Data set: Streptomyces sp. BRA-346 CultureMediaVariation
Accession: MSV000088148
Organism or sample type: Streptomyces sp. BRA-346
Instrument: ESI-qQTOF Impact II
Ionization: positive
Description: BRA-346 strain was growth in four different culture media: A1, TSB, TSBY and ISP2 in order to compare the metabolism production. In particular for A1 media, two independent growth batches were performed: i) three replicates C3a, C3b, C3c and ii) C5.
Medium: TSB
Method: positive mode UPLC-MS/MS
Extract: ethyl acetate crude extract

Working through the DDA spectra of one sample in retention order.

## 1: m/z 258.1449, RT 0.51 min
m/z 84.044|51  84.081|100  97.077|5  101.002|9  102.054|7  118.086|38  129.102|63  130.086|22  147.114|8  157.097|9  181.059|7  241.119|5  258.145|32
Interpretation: Composition C11H20N3O4+; not identified further.
Peaks: 84.044 C4H6NO+ | 84.081 C5H10N+ | 97.077 C5H9N2+ | 118.086 C5H12NO2+ | 129.102 C6H13N2O+ | 130.086 C6H12NO2+ | 157.097 C7H13N2O2+ | 241.119 C11H17N2O4+ (NH3 lost) | 258.145 C11H20N3O4+ (precursor)

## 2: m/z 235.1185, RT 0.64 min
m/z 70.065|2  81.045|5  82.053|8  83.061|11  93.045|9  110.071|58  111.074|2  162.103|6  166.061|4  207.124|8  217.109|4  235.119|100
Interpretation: [M+H]+ of Cyclo(his-pro) (C11H14N4O2); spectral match. O=C1NC(Cc2cnc[nH]2)C(=O)N2CCCC12.
Peaks: 70.065 C4H8N+ | 81.045 C4H5N2+ | 83.061 C4H7N2+ | 93.045 C5H5N2+ | 110.071 C5H8N3+ | 162.103 C9H12N3+ (C2H3NO2 lost) | 166.061 C7H8N3O2+ (C4H7N lost) | 207.124 C10H15N4O+ (CO lost) | 217.109 C11H13N4O+ (H2O lost) | 235.119 C11H15N4O2+ (precursor)

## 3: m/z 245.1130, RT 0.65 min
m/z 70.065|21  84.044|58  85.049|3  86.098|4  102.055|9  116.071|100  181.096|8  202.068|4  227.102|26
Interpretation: Composition C10H17N2O5+; not identified further. Likely class: Carboxylic acids and derivatives.
Peaks: 70.065 C4H8N+ | 84.044 C4H6NO+ | 102.055 C4H8NO2+ | 116.071 C5H10NO2+ | 181.096 C9H13N2O2+ (CH2O2 + H2O lost) | 227.102 C10H15N2O4+ (H2O lost)

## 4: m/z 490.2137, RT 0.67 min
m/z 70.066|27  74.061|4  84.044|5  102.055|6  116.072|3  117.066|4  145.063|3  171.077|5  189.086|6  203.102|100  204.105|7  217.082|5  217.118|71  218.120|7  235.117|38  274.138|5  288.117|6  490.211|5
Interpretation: Ion C19H32N5O10+, likely [M+H]+ of C19H31N5O10; structure open. Likely class: Polypeptides.
Peaks: 70.066 C4H8N+ | 84.044 C4H6NO+ | 102.055 C4H8NO2+ | 117.066 C4H9N2O2+ | 171.077 C7H11N2O3+ | 203.102 C8H15N2O4+ | 217.082 C8H13N2O5+ | 217.118 C9H17N2O4+ | 490.211 C19H32N5O10+ (precursor)

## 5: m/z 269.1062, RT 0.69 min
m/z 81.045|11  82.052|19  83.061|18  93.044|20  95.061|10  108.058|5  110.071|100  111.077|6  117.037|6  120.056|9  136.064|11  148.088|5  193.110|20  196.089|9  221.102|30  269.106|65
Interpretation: Ion C11H17N4O2S+, likely [M+H]+ of C11H16N4O2S; structure open. Likely class: Carboxylic acids and derivatives.
Peaks: 81.045 C4H5N2+ | 83.061 C4H7N2+ | 93.044 C5H5N2+ | 95.061 C5H7N2+ | 110.071 C5H8N3+ | 117.037 C5H9OS+ | 120.056 C6H6N3+ | 136.064 C7H8N2O+• | 221.102 C10H13N4O2+ (CH4S lost) | 269.106 C11H17N4O2S+ (precursor)
Chance of each structure for C11H16N4O2S [M+H]+: CSCCC1NC(=O)C(Cc2cnc[nH]2)NC1=O (in silico) (17%) | none of these (83%)

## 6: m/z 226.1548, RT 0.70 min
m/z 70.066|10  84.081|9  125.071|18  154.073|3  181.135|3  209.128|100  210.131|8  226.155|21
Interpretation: Ion C11H20N3O2+, likely [M+H]+ of C11H19N3O2; structure open.
Peaks: 70.066 C4H8N+ | 84.081 C5H10N+ | 125.071 C6H9N2O+ | 209.128 C11H17N2O2+ (NH3 lost) | 226.155 C11H20N3O2+ (precursor)
Chance of each structure for C11H19N3O2 [M+H]+: NCCCCC1NC(=O)C2CCCN2C1=O (30%) | none of these (70%)

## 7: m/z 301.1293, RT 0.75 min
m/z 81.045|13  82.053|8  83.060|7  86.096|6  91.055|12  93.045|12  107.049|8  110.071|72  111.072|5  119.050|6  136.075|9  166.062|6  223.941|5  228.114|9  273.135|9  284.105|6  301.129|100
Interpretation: Ion C15H17N4O3+, likely [M+H]+ of C15H16N4O3; structure open.
Peaks: 81.045 C4H5N2+ | 83.060 C4H7N2+ | 86.096 C5H12N+ | 91.055 C7H7+ | 93.045 C5H5N2+ | 107.049 C7H7O+ | 110.071 C5H8N3+ | 136.075 C8H10NO+ | 228.114 C13H14N3O+ (C2H3NO2 lost) | 273.135 C14H17N4O2+ (CO lost) | 301.129 C15H17N4O3+ (precursor)
Chance of each structure: O=C1NC(Cc2cnc[nH]2)C(=O)NC1Cc1ccc(O)cc1 as [M+H]+ (in silico) (19%) | YH dipeptide, NC(Cc1ccc(O)cc1)C(=O)NC(Cc1cnc[nH]1)C(=O)O as [M+H-H2O]+ (5%) | none of these (76%)

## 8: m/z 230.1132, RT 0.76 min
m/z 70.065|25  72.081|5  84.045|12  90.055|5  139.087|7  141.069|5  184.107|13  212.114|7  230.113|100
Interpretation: Composition C9H16N3O4+; not identified further.
Peaks: 70.065 C4H8N+ | 72.081 C4H10N+ | 84.045 C4H6NO+ | 90.055 C3H8NO2+ | 139.087 C7H11N2O+ (C2H5NO3 lost) | 230.113 C9H16N3O4+ (precursor)
Chance of each structure for C9H15N3O4 [M+H]+: Pro-Gly-Gly, O=C(O)CNC(=O)CNC(=O)C1CCCN1 (12%) | Gly-Pro-Gly, NCC(=O)N1CCCC1C(=O)NCC(=O)O (5%) | prolylasparagine, NC(=O)CC(NC(=O)C1CCCN1)C(=O)O (3%) | 2-[(2-oxopiperidin-3-yl)carbamoylamino]propanoic acid, CC(NC(=O)NC1CCCNC1=O)C(=O)O (3%) | none of these (77%)

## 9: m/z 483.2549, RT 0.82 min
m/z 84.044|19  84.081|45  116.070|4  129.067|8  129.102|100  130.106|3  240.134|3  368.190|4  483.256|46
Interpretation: Ion C21H35N6O7+, likely [M+H]+ of C21H34N6O7; structure open.
Peaks: 84.044 C4H6NO+ | 84.081 C5H10N+ | 129.067 C5H9N2O2+ | 129.102 C6H13N2O+ | 483.256 C21H35N6O7+ (precursor)
Chance of each structure for C21H34N6O7 [M+H]+: NCCCCC(NC(=O)C(CCC(N)=O)NC(=O)C1CCC(=O)N1)C(=O)N1CCCC1C(=O)O (in silico) (20%) | none of these (80%)

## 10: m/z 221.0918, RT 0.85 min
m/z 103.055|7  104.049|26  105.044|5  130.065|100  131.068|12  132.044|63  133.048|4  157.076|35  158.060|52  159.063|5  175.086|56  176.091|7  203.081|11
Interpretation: Ion C11H13N2O3+, likely [M+H]+ of C11H12N2O3; structure open.
Peaks: 103.055 C8H7+ | 104.049 C7H6N+ | 105.044 C6H5N2+ | 130.065 C9H8N+ (C2H5NO3 lost) | 132.044 C8H6NO+ (C3H7NO2 lost) | 157.076 C10H9N2+ (CH2O2 + H2O lost) | 158.060 C10H8NO+ (CH5NO2 lost) | 175.086 C10H11N2O+ (CH2O2 lost) | 203.081 C11H11N2O2+ (H2O lost)
Chance of each structure for C11H12N2O3 [M+H]+: Oxindolylalanine, NC(CC1C(=O)Nc2ccccc21)C(=O)O (39%) | 2-amino-3-(3-hydroxyindol-3-yl)propanoic acid, NC(CC1(O)C=Nc2ccccc21)C(=O)O (5%) | 2-(3-amino-2-oxo-3,4-dihydro-1H-quinolin-4-yl)acetic acid, NC1C(=O)Nc2ccccc2C1CC(=O)O (4%) | NC1CC2(O)C(O)c3ccccc3N2C1=O (in silico) (3%) | none of these (49%)

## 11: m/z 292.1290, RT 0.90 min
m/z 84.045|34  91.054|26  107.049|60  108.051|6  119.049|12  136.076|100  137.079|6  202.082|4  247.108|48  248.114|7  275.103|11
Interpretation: Ion C14H18N3O4+, likely [M+H]+ of C14H17N3O4; structure open.
Peaks: 84.045 C4H6NO+ | 91.054 C7H7+ | 107.049 C7H7O+ | 119.049 C8H7O+ | 136.076 C8H10NO+ | 202.082 C7H12N3O4+ (C7H6 lost) | 247.108 C13H15N2O3+ (CH3NO lost) | 275.103 C14H15N2O4+ (NH3 lost)

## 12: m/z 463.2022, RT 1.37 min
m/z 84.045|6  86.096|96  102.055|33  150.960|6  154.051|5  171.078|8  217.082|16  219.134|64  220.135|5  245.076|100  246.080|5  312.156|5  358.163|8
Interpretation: Ion C18H31N4O10+, likely [M+H]+ of C18H30N4O10; structure open. Likely class: Polypeptides.
Peaks: 84.045 C4H6NO+ | 86.096 C5H12N+ | 102.055 C4H8NO2+ | 217.082 C8H13N2O5+ | 219.134 C9H19N2O4+ | 245.076 C9H13N2O6+ | 312.156 C14H22N3O5+
Chance of each structure for C18H30N4O10 [M+H]+: CC(C)CC(NC(=O)C(CCC(=O)O)NC(=O)C(N)CC(=O)O)C(=O)NC(CO)C(=O)O (in silico) (6%) | CCC(C)C(NC(=O)C(CCC(=O)O)NC(=O)C(N)CC(=O)O)C(=O)NC(CO)C(=O)O (in silico) (4%) | none of these (90%)

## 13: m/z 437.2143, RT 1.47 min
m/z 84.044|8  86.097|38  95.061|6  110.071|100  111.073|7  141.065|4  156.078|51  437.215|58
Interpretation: Composition C19H29N6O6+; not identified further. Likely class: Polypeptides.
Peaks: 84.044 C4H6NO+ | 86.097 C5H12N+ | 95.061 C5H7N2+ | 110.071 C5H8N3+ | 141.065 C6H9N2O2+ | 437.215 C19H29N6O6+ (precursor)

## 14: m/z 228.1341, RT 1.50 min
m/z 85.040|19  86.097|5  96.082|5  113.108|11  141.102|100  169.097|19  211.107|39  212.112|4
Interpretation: Ion C10H18N3O3+, likely [M+H]+ of C10H17N3O3; structure open. Likely class: Carboxylic acids and derivatives.
Peaks: 85.040 C3H5N2O+ | 86.097 C5H12N+ | 96.082 C6H10N+ | 113.108 C6H13N2+ | 141.102 C7H13N2O+ (C3H5NO2 lost) | 169.097 C8H13N2O2+ (C2H5NO lost) | 211.107 C10H15N2O3+ (NH3 lost)
Chance of each structure for C10H17N3O3 [M+H]+: Cordycedipeptide A, CCC(C)C1NC(=O)C(CC(N)=O)NC1=O (39%) | CC(C)CC1NC(=O)C(CC(N)=O)NC1=O (20%) | none of these (41%)

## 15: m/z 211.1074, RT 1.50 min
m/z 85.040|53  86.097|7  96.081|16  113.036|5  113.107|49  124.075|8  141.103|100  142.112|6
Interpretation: Composition C10H15N2O3+; not identified further.
Peaks: 85.040 C3H5N2O+ | 86.097 C5H12N+ | 96.081 C6H10N+ | 113.107 C6H13N2+ (C4H2O3 lost) | 124.075 C7H10NO+ (C3H5NO2 lost) | 141.103 C7H13N2O+ (C3H2O2 lost)
Chance of each structure for C10H14N2O3 [M+H]+: 1-acetyl-3-(2-methylpropylidene)piperazine-2,5-dione, CC(=O)N1CC(=O)NC(=CC(C)C)C1=O (16%) | none of these (84%)

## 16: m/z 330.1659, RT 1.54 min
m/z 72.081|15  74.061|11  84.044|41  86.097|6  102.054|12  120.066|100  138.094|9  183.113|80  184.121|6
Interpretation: Composition C14H24N3O6+; not identified further.
Peaks: 72.081 C4H10N+ | 84.044 C4H6NO+ | 86.097 C5H12N+ | 120.066 C4H10NO3+ | 183.113 C9H15N2O2+

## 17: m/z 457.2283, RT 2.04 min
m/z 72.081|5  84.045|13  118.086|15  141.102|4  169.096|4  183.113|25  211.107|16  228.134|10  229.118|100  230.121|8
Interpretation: Composition C20H33N4O8+; not identified further. This ion alone may not settle the call.
Peaks: 72.081 C4H10N+ | 84.045 C4H6NO+ | 118.086 C5H12NO2+ | 183.113 C9H15N2O2+ | 211.107 C10H15N2O3+ | 228.134 C10H18N3O3+ | 229.118 C10H17N2O4+

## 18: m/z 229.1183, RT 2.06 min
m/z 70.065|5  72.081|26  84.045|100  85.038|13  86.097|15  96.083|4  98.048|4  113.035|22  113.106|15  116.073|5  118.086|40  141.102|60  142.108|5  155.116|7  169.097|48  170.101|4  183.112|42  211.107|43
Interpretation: Composition C10H17N2O4+; not identified further.
Peaks: 70.065 C4H8N+ | 72.081 C4H10N+ | 84.045 C4H6NO+ | 86.097 C5H12N+ | 113.035 C4H5N2O2+ | 118.086 C5H12NO2+ | 141.102 C7H13N2O+ (C3H4O3 lost) | 169.097 C8H13N2O2+ (C2H4O2 lost) | 183.112 C9H15N2O2+ (CH2O2 lost) | 211.107 C10H15N2O3+ (H2O lost)

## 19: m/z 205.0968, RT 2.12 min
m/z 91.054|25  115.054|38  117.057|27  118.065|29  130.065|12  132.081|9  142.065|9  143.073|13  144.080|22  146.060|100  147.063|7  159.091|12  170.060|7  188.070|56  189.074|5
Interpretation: Level 2: Tryptophan | C11H12N2O2 | [M+H]+ | C(=O)(O)C(N)Cc1c[nH]c2ccccc12.
Peaks: 91.054 C7H7+ | 115.054 C9H7+ (C2H6N2O2 lost) | 117.057 C8H7N+• | 118.065 C8H8N+ (piece *c1c[nH]c2ccccc12) | 130.065 C9H8N+ indolylmethyl (quinolinium) | 132.081 C9H10N+ (piece *Cc1c[nH]c2ccccc12) | 142.065 C10H8N+ (CH5NO2 lost) | 143.073 C10H9N+• | 144.080 C10H10N+ (CH3NO2 lost) | 146.060 C9H8NO+ (C2H5NO lost) | 159.091 C10H11N2+ tryptophan immonium | 170.060 C11H8NO+ (H2O + NH3 lost) | 188.070 C11H10NO2+ (NH3 lost)

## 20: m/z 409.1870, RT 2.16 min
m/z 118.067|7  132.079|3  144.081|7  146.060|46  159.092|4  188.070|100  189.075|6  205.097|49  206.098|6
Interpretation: Composition C22H25N4O4+; not identified further.
Peaks: 144.081 C10H10N+ | 146.060 C9H8NO+ | 188.070 C11H10NO2+ | 205.097 C11H13N2O2+
Chance of each structure for C11H12N2O2 [2M+H]+: Tryptophan, NC(Cc1c[nH]c2ccccc12)C(=O)O (30%) | none of these (70%)
